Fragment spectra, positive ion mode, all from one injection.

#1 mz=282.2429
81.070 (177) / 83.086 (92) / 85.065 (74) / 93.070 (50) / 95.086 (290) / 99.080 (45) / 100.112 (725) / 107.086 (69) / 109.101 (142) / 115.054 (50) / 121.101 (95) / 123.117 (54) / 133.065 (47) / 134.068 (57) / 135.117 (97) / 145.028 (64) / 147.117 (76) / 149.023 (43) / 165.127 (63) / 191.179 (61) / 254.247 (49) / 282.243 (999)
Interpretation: Ion formula C17H32NO2+; adduct and structure open. Confidence 1.00. RT = 294 s.
Peaks: 81.070: C6H9+; 83.086: C6H11+ loss of C11H21NO2; 85.065: C5H9O+ loss of C12H23NO; 93.070: C7H9+ loss of C10H23NO2; 95.086: C7H11+ loss of C10H21NO2; 99.080: C6H11O+ loss of C11H21NO; 100.112: C6H14N+ loss of C11H18O2; 107.086: C8H11+ loss of C9H21NO2; 109.101: C8H13+ loss of C9H19NO2; 115.054: C9H7+ loss of C8H25NO2; 121.101: C9H13+ loss of C8H19NO2; 123.117: C9H15+ loss of C8H17NO2; 133.065: C9H9O+ loss of C8H23NO; 135.117: C10H15+ loss of C7H17NO2; 147.117: C11H15+ loss of C6H17NO2; 165.127: C11H17O+ loss of C6H15NO; 191.179: C14H23+ loss of C3H9NO2; 254.247: C16H32NO+ loss of CO; 282.243: precursor

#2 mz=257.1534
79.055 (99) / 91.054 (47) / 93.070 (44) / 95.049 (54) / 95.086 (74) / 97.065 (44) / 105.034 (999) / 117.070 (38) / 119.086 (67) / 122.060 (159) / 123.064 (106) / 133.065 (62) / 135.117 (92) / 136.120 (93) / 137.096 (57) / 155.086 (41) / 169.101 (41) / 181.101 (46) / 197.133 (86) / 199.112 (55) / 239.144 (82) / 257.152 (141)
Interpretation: Ion formula C17H21O2+; adduct and structure open. Confidence 1.00. RT = 297 s.
Peaks: 79.055: C6H7+ loss of C11H14O2; 91.054: C7H7+ loss of C10H14O2; 93.070: C7H9+ loss of C10H12O2; 95.049: C6H7O+ loss of C11H14O; 95.086: C7H11+ loss of C10H10O2; 97.065: C6H9O+ loss of C11H12O; 105.034: C7H5O+ loss of C10H16O; 119.086: C9H11+ loss of C8H10O2; 133.065: C9H9O+ loss of C8H12O; 135.117: C10H15+ loss of C7H6O2; 137.096: C9H13O+ loss of C8H8O; 155.086: C12H11+ loss of C5H10O2; 169.101: C13H13+ loss of C4H8O2; 181.101: C14H13+ loss of C3H8O2; 197.133: C15H17+ loss of C2H4O2; 199.112: C14H15O+ loss of C3H6O; 239.144: C17H19O+ loss of H2O; 257.152: precursor

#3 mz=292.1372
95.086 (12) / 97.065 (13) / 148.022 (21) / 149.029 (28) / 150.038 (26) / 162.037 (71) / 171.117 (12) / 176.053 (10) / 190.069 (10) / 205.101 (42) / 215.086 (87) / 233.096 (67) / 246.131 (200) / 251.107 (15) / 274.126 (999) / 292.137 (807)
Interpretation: Likely formula C16H21NO2S ([M+H]+, ion C16H22NO2S+). Likely class: Benzothiazoles. Confidence 0.99. RT = 297 s.
Peaks: 162.037: C9H8NS+ loss of C7H14O2; 205.101: C16H13+ loss of H9NO2S; 246.131: C15H20NS+ loss of CH2O2; 274.126: C16H20NOS+ loss of H2O; 292.137: precursor
Structure candidates for C16H21NO2S [M+H]+, most likely first: 0.22 O=C(O)CCCCCCCCc1nc2ccccc2s1 (in silico); 0.78 not listed

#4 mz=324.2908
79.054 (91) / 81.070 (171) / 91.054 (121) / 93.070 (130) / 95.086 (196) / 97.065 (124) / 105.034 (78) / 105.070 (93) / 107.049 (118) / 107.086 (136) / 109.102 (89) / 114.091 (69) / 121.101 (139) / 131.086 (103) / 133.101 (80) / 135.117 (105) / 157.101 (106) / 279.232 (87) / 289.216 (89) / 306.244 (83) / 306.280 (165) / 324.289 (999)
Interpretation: Best ion formula, uncertain: C20H38NO2+. Confidence 0.85. RT = 298 s.
Peaks: 79.054: C6H7+; 81.070: C6H9+; 91.054: C7H7+; 93.070: C7H9+; 95.086: C7H11+; 97.065: C6H9O+; 105.034: C7H5O+; 105.070: C8H9+; 107.049: C7H7O+; 107.086: C8H11+; 109.102: C8H13+; 114.091: C6H12NO+; 121.101: C9H13+; 131.086: C10H11+ loss of C10H27NO2; 133.101: C10H13+ loss of C10H25NO2; 135.117: C10H15+ loss of C10H23NO2; 157.101: C12H13+ loss of C8H25NO2; 279.232: C18H31O2+ loss of C2H7N; 306.280: C20H36NO+ loss of H2O; 324.289: precursor

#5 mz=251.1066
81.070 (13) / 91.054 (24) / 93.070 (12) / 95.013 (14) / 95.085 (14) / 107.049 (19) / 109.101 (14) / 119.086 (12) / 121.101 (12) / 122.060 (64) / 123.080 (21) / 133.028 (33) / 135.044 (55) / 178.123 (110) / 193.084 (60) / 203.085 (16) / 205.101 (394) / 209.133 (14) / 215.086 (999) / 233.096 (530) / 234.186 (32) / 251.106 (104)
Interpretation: Ion formula C17H15O2+; adduct and structure open. Confidence 0.98. RT = 298 s.
Peaks: 135.044: C8H7O2+ loss of C9H8; 205.101: C16H13+ loss of CH2O2; 215.086: C17H11+ loss of 2 H2O; 233.096: C17H13O+ loss of H2O; 251.106: precursor

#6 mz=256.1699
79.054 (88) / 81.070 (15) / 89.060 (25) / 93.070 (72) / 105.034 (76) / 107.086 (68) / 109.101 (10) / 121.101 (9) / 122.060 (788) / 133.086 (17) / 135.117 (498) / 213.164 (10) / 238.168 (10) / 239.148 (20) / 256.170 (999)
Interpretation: Ion formula C17H22NO+; adduct and structure open. Likely class: Benzene and substituted derivatives. Confidence 1.00. RT = 299 s.
Peaks: 79.054: C6H7+ loss of C11H15NO; 93.070: C7H9+ loss of C10H13NO; 105.034: C7H5O+ loss of C10H17N; 107.086: C8H11+ loss of C9H11NO; 122.060: C7H8NO+ loss of C10H14; 135.117: C10H15+ loss of C7H7NO; 256.170: precursor

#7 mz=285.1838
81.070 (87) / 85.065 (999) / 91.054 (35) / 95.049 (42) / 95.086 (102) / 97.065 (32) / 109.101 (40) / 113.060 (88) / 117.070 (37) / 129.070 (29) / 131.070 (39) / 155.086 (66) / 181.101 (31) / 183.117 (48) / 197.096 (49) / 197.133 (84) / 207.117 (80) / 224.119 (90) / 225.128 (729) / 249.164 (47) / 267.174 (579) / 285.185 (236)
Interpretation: Ion formula C19H25O2+; adduct and structure open. Confidence 1.00. RT = 300 s.
Peaks: 81.070: C6H9+; 85.065: C5H9O+; 95.049: C6H7O+ loss of C13H18O; 95.086: C7H11+ loss of C12H14O2; 113.060: C6H9O2+ loss of C13H16; 155.086: C12H11+ loss of C7H14O2; 183.117: C14H15+ loss of C5H10O2; 197.096: C14H13O+ loss of C5H12O; 197.133: C15H17+ loss of C4H8O2; 207.117: C16H15+ loss of C3H10O2; 225.128: C16H17O+ loss of C3H8O; 249.164: C19H21+ loss of 2 H2O; 267.174: C19H23O+ loss of H2O; 285.185: precursor

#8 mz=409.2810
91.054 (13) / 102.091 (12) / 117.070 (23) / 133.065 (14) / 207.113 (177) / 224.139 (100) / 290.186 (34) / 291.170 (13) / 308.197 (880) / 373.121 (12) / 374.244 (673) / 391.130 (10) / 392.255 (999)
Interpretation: Best ion formula, uncertain: C21H37N4O4+. Confidence 0.89. RT = 304 s.
Peaks: 207.113: C11H15N2O2+; 224.139: C11H18N3O2+ loss of C10H19NO2; 308.197: C16H26N3O3+ loss of C5H11NO; 374.244: C21H32N3O3+ loss of H2O + NH3; 392.255: C21H34N3O4+ loss of NH3

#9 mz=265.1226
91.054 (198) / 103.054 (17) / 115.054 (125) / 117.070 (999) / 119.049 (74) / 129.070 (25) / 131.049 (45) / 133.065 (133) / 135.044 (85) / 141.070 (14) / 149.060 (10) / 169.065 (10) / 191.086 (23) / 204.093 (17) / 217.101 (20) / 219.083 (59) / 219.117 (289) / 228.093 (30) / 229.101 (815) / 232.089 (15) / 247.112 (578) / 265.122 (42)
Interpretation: Ion formula C18H17O2+; adduct and structure open. Confidence 1.00. RT = 305 s.
Peaks: 91.054: C7H7+ loss of C11H10O2; 115.054: C9H7+ loss of C9H10O2; 117.070: C9H9+ loss of C9H8O2; 119.049: C8H7O+ loss of C10H10O; 131.049: C9H7O+ loss of C9H10O; 133.065: C9H9O+ loss of C9H8O; 135.044: C8H7O2+ loss of C10H10; 219.117: C17H15+ loss of CH2O2; 229.101: C18H13+ loss of 2 H2O; 247.112: C18H15O+ loss of H2O; 265.122: precursor

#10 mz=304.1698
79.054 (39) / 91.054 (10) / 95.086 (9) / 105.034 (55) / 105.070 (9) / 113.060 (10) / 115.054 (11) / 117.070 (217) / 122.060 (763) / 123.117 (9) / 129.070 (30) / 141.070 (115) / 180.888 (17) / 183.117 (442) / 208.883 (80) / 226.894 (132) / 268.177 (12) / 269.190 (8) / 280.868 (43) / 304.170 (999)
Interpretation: Likely formula C21H21NO ([M+H]+, ion C21H22NO+). Confidence 0.78. RT = 306 s.
Peaks: 79.054: C6H7+; 105.034: C7H5O+ loss of C14H17N; 117.070: C9H9+ loss of C12H13NO; 122.060: C7H8NO+ loss of C14H14; 141.070: C11H9+ loss of C10H13NO; 183.117: C14H15+ loss of C7H7NO; 304.170: precursor

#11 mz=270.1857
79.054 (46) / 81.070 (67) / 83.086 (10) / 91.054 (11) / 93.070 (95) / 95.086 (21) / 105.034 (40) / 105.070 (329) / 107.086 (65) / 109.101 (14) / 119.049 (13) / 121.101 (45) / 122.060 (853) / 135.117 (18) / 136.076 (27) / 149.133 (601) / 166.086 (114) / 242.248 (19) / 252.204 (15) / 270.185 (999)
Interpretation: Likely formula C18H23NO ([M+H]+, ion C18H24NO+). Likely class: Benzene and substituted derivatives. Confidence 0.99. RT = 308 s.
Peaks: 79.054: C6H7+ loss of C12H17NO; 81.070: C6H9+ loss of C12H15NO; 93.070: C7H9+ loss of C11H15NO; 105.034: C7H5O+ loss of C11H19N; 105.070: C8H9+ loss of C10H15NO; 107.086: C8H11+ loss of C10H13NO; 121.101: C9H13+ loss of C9H11NO; 122.060: C7H8NO+ loss of C11H16; 149.133: C11H17+ loss of C7H7NO; 270.185: precursor

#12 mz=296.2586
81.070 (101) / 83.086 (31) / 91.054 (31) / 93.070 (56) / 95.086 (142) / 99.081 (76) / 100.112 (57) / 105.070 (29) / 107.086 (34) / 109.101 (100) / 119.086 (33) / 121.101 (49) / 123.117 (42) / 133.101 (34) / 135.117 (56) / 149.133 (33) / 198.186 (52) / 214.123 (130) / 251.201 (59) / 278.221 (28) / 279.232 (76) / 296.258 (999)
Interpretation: Ion formula C18H34NO2+; adduct and structure open. Confidence 1.00. RT = 308 s.
Peaks: 81.070: C6H9+; 83.086: C6H11+; 91.054: C7H7+; 93.070: C7H9+; 95.086: C7H11+; 99.081: C6H11O+ loss of C12H23NO; 105.070: C8H9+ loss of C10H25NO2; 107.086: C8H11+ loss of C10H23NO2; 109.101: C8H13+ loss of C10H21NO2; 119.086: C9H11+ loss of C9H23NO2; 121.101: C9H13+ loss of C9H21NO2; 123.117: C9H15+ loss of C9H19NO2; 133.101: C10H13+ loss of C8H21NO2; 135.117: C10H15+ loss of C8H19NO2; 149.133: C11H17+ loss of C7H17NO2; 198.186: C12H24NO+ loss of C6H10O; 251.201: C16H27O2+ loss of C2H7N; 279.232: C18H31O2+ loss of NH3; 296.258: precursor

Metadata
Organism: Marinobacter
Acquired on: Q Exactive
Preparation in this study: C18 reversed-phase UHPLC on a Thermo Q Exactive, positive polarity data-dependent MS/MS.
Treatment: iron 3 mM
Study: Bacterial inhibitory zone exp 20190118
Keywords: bacteria
Accession: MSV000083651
